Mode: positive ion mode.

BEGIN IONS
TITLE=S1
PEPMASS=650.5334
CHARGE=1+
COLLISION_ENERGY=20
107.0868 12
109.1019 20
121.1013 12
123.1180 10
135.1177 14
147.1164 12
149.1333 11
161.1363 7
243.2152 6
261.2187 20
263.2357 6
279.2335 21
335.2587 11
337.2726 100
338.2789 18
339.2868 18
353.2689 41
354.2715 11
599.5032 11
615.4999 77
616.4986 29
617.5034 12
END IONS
Best ion formula, uncertain: C39H72NO6+. Retention 248 s.
Fragment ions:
- 109.1019 C8H13+
- 147.1164 C11H15+
- 149.1333 C11H17+
- 263.2357 C18H31O+
- 279.2335 C18H31O2+
- 335.2587 C21H35O3+
- 337.2726 C21H37O3+
- 353.2689 C21H37O4+
- 615.4999 C39H67O5+

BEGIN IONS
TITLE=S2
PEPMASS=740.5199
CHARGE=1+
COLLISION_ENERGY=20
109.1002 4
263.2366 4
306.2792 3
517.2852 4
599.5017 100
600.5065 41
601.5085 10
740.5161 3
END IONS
Level 3: PE 36:4 | C41H74NO8P | [M+H]+. Retention 248 s.
Fragment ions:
- 109.1002 C8H13+
- 599.5017 C39H67O4+
- 740.5161 C41H75NO8P+ precursor

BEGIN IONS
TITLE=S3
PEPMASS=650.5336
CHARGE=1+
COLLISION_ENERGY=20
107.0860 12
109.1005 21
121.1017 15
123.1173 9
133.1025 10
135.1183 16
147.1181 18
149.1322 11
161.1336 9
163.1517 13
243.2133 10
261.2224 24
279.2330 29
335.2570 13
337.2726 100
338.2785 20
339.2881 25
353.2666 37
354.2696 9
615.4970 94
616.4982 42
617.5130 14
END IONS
Best ion formula, uncertain: C39H72NO6+. Retention 249 s.
Fragment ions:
- 107.0860 C8H11+
- 109.1005 C8H13+
- 149.1322 C11H17+
- 261.2224 C18H29O+
- 279.2330 C18H31O2+
- 335.2570 C21H35O3+
- 337.2726 C21H37O3+
- 339.2881 C21H39O3+
- 353.2666 C21H37O4+
- 615.4970 C39H67O5+

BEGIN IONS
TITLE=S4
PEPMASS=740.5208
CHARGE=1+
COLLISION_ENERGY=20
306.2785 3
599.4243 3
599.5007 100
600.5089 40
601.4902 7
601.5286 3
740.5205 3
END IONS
phosphatidylethanolamine; PE 36:4; C41H74NO8P; [M+H]+. Retention 249 s.
Fragment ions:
- 599.5007 C39H67O4+
- 600.5089 C35H71NO4P+
- 740.5205 C41H75NO8P+ precursor

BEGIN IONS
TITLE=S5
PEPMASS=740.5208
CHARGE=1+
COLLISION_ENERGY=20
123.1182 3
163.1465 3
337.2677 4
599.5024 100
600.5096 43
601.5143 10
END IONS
Fragments are those of a phosphatidylethanolamine. Mass fits PE 36:4, C41H74NO8P, as [M+H]+. Retention 250 s.
Fragment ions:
- 599.5024 C39H67O4+
- 600.5096 C35H71NO4P+

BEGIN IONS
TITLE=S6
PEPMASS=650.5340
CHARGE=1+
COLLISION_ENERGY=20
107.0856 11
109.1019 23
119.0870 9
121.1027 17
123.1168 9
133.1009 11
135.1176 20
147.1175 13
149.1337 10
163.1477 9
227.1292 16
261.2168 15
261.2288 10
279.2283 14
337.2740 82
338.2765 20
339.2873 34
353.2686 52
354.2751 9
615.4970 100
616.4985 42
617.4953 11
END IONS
Best ion formula, uncertain: C39H72NO6+. Retention 251 s.
Fragment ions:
- 107.0856 C8H11+
- 109.1019 C8H13+
- 133.1009 C10H13+
- 147.1175 C11H15+
- 163.1477 C12H19+
- 227.1292 C12H19O4+
- 337.2740 C21H37O3+
- 339.2873 C21H39O3+
- 353.2686 C21H37O4+
- 615.4970 C39H67O5+

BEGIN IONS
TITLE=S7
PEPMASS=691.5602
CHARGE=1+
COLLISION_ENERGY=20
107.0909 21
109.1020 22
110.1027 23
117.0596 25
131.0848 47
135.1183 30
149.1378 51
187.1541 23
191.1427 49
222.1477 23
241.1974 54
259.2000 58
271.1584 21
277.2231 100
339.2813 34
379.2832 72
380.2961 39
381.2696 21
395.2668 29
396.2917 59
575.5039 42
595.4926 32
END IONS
Ion formula C41H75N2O6+; adduct and structure open. This ion alone may not settle the call. Estimated probability 0.94. Retention 251 s.
Fragment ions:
- 109.1020 C8H13+
- 131.0848 C10H11+
- 191.1427 C13H19O+
- 222.1477 C13H20NO2+
- 271.1584 C17H21NO2+•
- 339.2813 C23H35N2+
- 379.2832 C23H39O4+
- 380.2961 C26H38NO+
- 395.2668 C22H37NO5+•
- 575.5039 C37H67O4+
- 595.4926 C36H67O6+

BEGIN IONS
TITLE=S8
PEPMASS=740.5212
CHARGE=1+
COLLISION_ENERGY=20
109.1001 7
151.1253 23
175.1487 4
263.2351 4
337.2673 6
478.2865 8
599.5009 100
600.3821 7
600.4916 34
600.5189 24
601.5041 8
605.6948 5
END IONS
Level 3: PE 36:4 | C41H74NO8P | [M+H]+. Only the total of carbons and double bonds is known. Retention 251 s.
Fragment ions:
- 599.5009 C39H67O4+

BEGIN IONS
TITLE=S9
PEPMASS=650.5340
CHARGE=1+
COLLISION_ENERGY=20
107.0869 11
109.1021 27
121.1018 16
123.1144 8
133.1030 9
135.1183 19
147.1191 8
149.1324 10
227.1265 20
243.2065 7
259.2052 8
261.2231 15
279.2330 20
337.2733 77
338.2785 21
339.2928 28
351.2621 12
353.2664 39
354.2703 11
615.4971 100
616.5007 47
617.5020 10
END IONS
Ion formula C39H72NO6+; adduct and structure open. Class: Glycerolipids. Estimated probability 0.96. Retention 252 s.
Fragment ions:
- 109.1021 C8H13+
- 149.1324 C11H17+
- 227.1265 C12H19O4+
- 259.2052 C18H27O+
- 279.2330 C18H31O2+
- 337.2733 C21H37O3+
- 339.2928 C24H37N+•
- 615.4971 C39H67O5+

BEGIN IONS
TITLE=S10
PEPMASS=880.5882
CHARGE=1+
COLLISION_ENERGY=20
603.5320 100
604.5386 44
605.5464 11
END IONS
PI 36:2, C45H83O13P, [M+NH4]+; phosphatidylinositol by its class-specific fragments. Retention 252 s.
Fragment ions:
- 603.5320 C39H71O4+

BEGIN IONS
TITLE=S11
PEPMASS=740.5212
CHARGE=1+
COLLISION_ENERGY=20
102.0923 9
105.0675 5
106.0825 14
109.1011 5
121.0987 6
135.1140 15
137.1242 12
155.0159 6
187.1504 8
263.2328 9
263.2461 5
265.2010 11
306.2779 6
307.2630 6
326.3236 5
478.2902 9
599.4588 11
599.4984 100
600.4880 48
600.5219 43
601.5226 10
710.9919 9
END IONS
Lipid: PE 36:4 (C41H74NO8P, [M+H]+). Retention 253 s.
Fragment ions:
- 102.0923 C5H12NO+
- 109.1011 C8H13+
- 265.2010 C13H29O5+
- 306.2779 C20H36NO+
- 307.2630 C20H35O2+
- 478.2902 C23H45NO7P+
- 599.4588 C38H64O3P+

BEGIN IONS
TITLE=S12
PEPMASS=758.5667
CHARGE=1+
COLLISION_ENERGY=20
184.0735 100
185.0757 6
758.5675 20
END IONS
Likely formula C42H80NO8P ([M+H]+, ion C42H81NO8P+). Estimated probability 0.94. Retention 253 s.
Fragment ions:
- 184.0735 C5H15NO4P+
- 758.5675 C42H81NO8P+ precursor

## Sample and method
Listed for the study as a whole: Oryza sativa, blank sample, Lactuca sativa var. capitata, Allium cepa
Acquired on: Waters Xevo G2 Q-Tof
This injection: organism: Glycine max; tissue: seed
Study: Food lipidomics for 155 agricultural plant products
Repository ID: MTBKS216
